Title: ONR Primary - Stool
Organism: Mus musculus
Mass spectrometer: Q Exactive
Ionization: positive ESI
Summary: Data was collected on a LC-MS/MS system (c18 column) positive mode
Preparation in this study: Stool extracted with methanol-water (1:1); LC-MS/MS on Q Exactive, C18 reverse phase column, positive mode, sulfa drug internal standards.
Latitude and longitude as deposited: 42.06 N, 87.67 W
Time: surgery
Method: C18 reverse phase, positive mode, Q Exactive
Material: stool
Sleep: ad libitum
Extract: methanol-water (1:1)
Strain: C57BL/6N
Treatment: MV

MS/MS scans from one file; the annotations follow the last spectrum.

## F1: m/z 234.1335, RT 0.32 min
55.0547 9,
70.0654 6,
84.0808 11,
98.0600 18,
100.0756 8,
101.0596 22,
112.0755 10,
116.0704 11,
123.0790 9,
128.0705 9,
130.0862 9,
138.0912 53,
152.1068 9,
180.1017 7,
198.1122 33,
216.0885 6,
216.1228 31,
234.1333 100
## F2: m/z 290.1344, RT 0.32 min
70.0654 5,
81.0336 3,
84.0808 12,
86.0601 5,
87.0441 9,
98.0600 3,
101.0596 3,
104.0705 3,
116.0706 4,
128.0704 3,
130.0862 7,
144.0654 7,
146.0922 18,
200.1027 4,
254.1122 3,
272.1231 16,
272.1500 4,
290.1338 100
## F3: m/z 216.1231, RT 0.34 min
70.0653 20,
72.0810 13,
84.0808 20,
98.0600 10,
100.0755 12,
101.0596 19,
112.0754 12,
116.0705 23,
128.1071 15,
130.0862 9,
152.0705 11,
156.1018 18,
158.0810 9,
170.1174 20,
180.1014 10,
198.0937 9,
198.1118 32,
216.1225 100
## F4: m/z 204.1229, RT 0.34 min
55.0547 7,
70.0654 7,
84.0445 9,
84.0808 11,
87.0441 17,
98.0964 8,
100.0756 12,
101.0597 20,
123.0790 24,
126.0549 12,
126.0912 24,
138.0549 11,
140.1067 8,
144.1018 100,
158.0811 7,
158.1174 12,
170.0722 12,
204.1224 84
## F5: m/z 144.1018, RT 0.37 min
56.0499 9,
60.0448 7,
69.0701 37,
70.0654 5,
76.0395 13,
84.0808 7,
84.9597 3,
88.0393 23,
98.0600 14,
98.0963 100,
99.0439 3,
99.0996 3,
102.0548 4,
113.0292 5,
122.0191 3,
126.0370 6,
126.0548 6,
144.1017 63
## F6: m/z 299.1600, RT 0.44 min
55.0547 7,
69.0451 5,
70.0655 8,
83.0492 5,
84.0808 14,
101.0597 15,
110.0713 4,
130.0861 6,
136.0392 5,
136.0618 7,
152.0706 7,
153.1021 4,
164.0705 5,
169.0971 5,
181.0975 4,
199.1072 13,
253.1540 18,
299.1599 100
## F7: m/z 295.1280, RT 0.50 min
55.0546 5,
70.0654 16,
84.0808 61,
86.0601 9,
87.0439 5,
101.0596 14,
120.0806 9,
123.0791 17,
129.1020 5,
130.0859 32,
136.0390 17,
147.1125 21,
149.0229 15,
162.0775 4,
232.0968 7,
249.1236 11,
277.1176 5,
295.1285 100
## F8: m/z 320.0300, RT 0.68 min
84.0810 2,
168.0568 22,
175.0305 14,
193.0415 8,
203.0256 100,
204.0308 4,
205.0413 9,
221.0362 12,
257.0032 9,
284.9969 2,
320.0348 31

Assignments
F1 (234.1335): Likely formula C10H19NO5 ([M+H]+, ion C10H20NO5+). (p = 0.97).
Fragment ions: 234.1333 = C10H20NO5+ precursor; 216.1228 = C10H18NO4+; 198.1122 = C10H16NO3+; 180.1017 = C10H14NO2+; 152.1068 = C9H14NO+; 138.0912 = C8H12NO+; 130.0862 = C6H12NO2+; 128.0705 = C6H10NO2+; 116.0704 = C5H10NO2+; 112.0755 = C6H10NO+; 101.0596 = C5H9O2+; 100.0756 = C5H10NO+; 98.0600 = C5H8NO+; 84.0808 = C5H10N+; 70.0654 = C4H8N+; 55.0547 = C4H7+
F2 (290.1344): Ion formula C11H20N3O6+; adduct and structure open.
Fragment ions: 290.1338 = C11H20N3O6+ precursor; 272.1231 = C11H18N3O5+; 254.1122 = C11H16N3O4+; 200.1027 = C8H14N3O3+; 146.0922 = C5H12N3O2+; 144.0654 = C6H10NO3+; 130.0862 = C6H12NO2+; 128.0704 = C6H10NO2+; 116.0706 = C5H10NO2+; 104.0705 = C4H10NO2+; 101.0596 = C5H9O2+; 98.0600 = C5H8NO+; 87.0441 = C4H7O2+; 86.0601 = C4H8NO+; 84.0808 = C5H10N+; 81.0336 = C5H5O+; 70.0654 = C4H8N+
F3 (216.1231): Ion formula C10H18NO4+; adduct and structure open. May be an in-source fragment of F1.
Fragment ions: 216.1225 = C10H18NO4+ precursor; 198.1118 = C10H16NO3+; 180.1014 = C10H14NO2+; 170.1174 = C9H16NO2+; 158.0810 = C7H12NO3+; 156.1018 = C8H14NO2+; 152.0705 = C8H10NO2+; 130.0862 = C6H12NO2+; 128.1071 = C7H14NO+; 116.0705 = C5H10NO2+; 112.0754 = C6H10NO+; 101.0596 = C5H9O2+; 100.0755 = C5H10NO+; 98.0600 = C5H8NO+; 84.0808 = C5H10N+; 72.0810 = C4H10N+; 70.0653 = C4H8N+
F4 (204.1229): Ion formula C9H18NO4+; adduct and structure open. (p = 1.00).
Fragment ions: 204.1224 = C9H18NO4+ precursor; 158.1174 = C8H16NO2+; 158.0811 = C7H12NO3+; 144.1018 = C7H14NO2+; 140.1067 = C8H14NO+; 138.0549 = C7H8NO2+; 126.0912 = C7H12NO+; 126.0549 = C6H8NO2+; 101.0597 = C5H9O2+; 100.0756 = C5H10NO+; 98.0964 = C6H12N+; 87.0441 = C4H7O2+; 84.0808 = C5H10N+; 84.0445 = C4H6NO+; 70.0654 = C4H8N+; 55.0547 = C4H7+
F5 (144.1018): Level 3: related to the [M+H]+ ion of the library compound, CCC=CCCCNCC(=O)O, with -C2H4 (-28.0313 Da). Ion C7H14NO2+, neutral C7H13NO2. The scaffold is a hypothesis. May be an in-source fragment of F4.
Fragment ions: 144.1017 = C7H14NO2+ precursor; 98.0963 = C6H12N+; 88.0393 = C3H6NO2+; 84.0808 = C5H10N+; 76.0395 = C2H6NO2+; 70.0654 = C4H8N+; 69.0701 = C5H9+; 60.0448 = C2H6NO+; 56.0499 = C3H6N+
F6 (299.1600): Ion formula probably C14H23N2O5+. (p = 0.84).
Fragment ions: 299.1599 = C14H23N2O5+ precursor; 253.1540 = C13H21N2O3+; 199.1072 = C9H15N2O3+; 181.0975 = C9H13N2O2+; 169.0971 = C8H13N2O2+; 164.0705 = C9H10NO2+; 153.1021 = C8H13N2O+; 152.0706 = C8H10NO2+; 136.0392 = C7H6NO2+; 130.0861 = C6H12NO2+; 101.0597 = C5H9O2+; 84.0808 = C5H10N+; 83.0492 = C5H7O+; 70.0655 = C4H8N+; 69.0451 = C3H5N2+; 55.0547 = C4H7+
F7 (295.1280): Likely formula C14H18N2O5 ([M+H]+, ion C14H19N2O5+).
Fragment ions: 295.1285 = C14H19N2O5+ precursor; 277.1176 = C14H17N2O4+; 249.1236 = C13H17N2O3+; 232.0968 = C13H14NO3+; 149.0229 = C8H5O3+; 147.1125 = C6H15N2O2+; 136.0390 = C7H6NO2+; 130.0859 = C6H12NO2+; 129.1020 = C6H13N2O+; 120.0806 = C8H10N+; 101.0596 = C5H9O2+; 87.0439 = C4H7O2+; 86.0601 = C4H8NO+; 84.0808 = C5H10N+; 70.0654 = C4H8N+; 55.0546 = C4H7+
Possible structures for C14H18N2O5 [M+H]+ (probability): 33% 2-[(5-amino-1-carboxypentyl)carbamoyl]benzoic acid, NCCCCC(NC(=O)c1ccccc1C(=O)O)C(=O)O; 8% 2-[[(5S)-5-amino-5-carboxypentyl]carbamoyl]benzoic acid, NC(CCCCNC(=O)c1ccccc1C(=O)O)C(=O)O; 59% not listed
F8 (320.0300): Unknown.
